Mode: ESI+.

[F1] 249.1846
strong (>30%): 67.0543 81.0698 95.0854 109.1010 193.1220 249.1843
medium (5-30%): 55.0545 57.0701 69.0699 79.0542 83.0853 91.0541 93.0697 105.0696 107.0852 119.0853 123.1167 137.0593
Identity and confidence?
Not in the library, but it fragments like b-Caryophyllene oxide (C=C1CCC2OC2(C)CCC2C1CC2(C)C) offset by +27.9949 = +CO. Formula C16H24O2, [M+H]+. Treat the relationship as a lead only. Retention 0.2 min.
Peaks:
  55.0545: C4H7+
  57.0701: C4H9+
  67.0543: C5H7+
  69.0699: C5H9+
  79.0542: C6H7+
  81.0698: C6H9+
  83.0853: C6H11+
  91.0541: C7H7+
  93.0697: C7H9+
  95.0854: C7H11+
  105.0696: C8H9+
  107.0852: C8H11+
  109.1010: C8H13+
  119.0853: C9H11+
  123.1167: C9H15+
  137.0593: C8H9O2+
  193.1220: C12H17O2+ (loss of C4H8)
  249.1843: C16H25O2+ precursor

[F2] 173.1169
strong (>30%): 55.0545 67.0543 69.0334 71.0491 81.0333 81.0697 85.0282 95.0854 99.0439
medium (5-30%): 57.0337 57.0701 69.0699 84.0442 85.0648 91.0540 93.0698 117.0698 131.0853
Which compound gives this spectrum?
Precursor ion composition C9H17O3+; no structure assigned. Retention 0.2 min.
Peaks:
  55.0545: C4H7+
  57.0337: C3H5O+
  57.0701: C4H9+
  67.0543: C5H7+
  69.0334: C4H5O+
  69.0699: C5H9+
  71.0491: C4H7O+
  81.0333: C5H5O+ (loss of C4H12O2)
  81.0697: C6H9+ (loss of C3H8O3)
  85.0282: C4H5O2+ (loss of C5H12O)
  85.0648: C5H9O+ (loss of C4H8O2)
  91.0540: C7H7+ (loss of C2H10O3)
  93.0698: C7H9+ (loss of C2H8O3)
  95.0854: C7H11+ (loss of C2H6O3)
  99.0439: C5H7O2+ (loss of C4H10O)

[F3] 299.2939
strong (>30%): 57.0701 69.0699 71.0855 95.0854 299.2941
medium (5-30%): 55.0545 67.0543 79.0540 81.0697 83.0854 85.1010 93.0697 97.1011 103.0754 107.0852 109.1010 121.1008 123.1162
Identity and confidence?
Ion C19H39O2+, likely [M+H]+ of C19H38O2; structure open. Class: Fatty Acyls. (p = 0.95). Retention 0.1 min.
Peaks:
  55.0545: C4H7+
  57.0701: C4H9+
  67.0543: C5H7+
  69.0699: C5H9+
  71.0855: C5H11+
  79.0540: C6H7+
  81.0697: C6H9+
  83.0854: C6H11+
  85.1010: C6H13+
  93.0697: C7H9+
  95.0854: C7H11+
  97.1011: C7H13+
  103.0754: C5H11O2+
  107.0852: C8H11+
  109.1010: C8H13+
  121.1008: C9H13+
  123.1162: C9H15+
  299.2941: C19H39O2+ precursor

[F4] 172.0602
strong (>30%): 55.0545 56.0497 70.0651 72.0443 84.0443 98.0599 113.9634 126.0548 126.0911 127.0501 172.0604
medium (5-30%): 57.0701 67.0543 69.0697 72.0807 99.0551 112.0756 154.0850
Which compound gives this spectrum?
The ion is C7H10NO4+. (p = 1.00). Retention 0.1 min.
Ranked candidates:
  N-acetyl-dl-glutamic acid, CC(=O)NC(CCC(=O)O)C(=O)O as [M+H-H2O]+: 0.30
  2-(ethynylamino)pentanedioic acid, C#CNC(CCC(=O)O)C(=O)O as [M+H]+: 0.06
  something else: 0.64
Peaks:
  55.0545: C4H7+
  56.0497: C3H6N+
  57.0701: C4H9+
  67.0543: C5H7+
  69.0697: C5H9+
  70.0651: C4H8N+
  72.0443: C3H6NO+
  72.0807: C4H10N+ (loss of C3O4)
  84.0443: C4H6NO+ (loss of C3H4O3)
  98.0599: C5H8NO+ (loss of C2H2O3)
  126.0548: C6H8NO2+ (loss of CH2O2)
  172.0604: C7H10NO4+ precursor

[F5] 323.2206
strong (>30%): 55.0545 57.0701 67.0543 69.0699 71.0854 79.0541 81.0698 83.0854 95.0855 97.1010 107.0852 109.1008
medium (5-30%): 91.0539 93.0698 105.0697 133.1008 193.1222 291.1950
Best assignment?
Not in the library, but it fragments like FA 20:3;O2 offset by -16.0313 = -CH4. That gives C19H30O4 ([M+H]+). The formula is firmer than the structure. Retention 0.2 min.
Peaks:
  55.0545: C4H7+
  57.0701: C4H9+
  67.0543: C5H7+
  69.0699: C5H9+
  71.0854: C5H11+
  79.0541: C6H7+
  81.0698: C6H9+
  83.0854: C6H11+
  91.0539: C7H7+
  93.0698: C7H9+
  95.0855: C7H11+
  97.1010: C7H13+
  105.0697: C8H9+
  107.0852: C8H11+
  109.1008: C8H13+
  133.1008: C10H13+

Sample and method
Mass spectrometer: Q Exactive
Run details: run type: blank; method: C8 reverse phase, positive ESI, Q Exactive Plus, ddMS2
Study: Mice GIMap Stomach Positive
Accession: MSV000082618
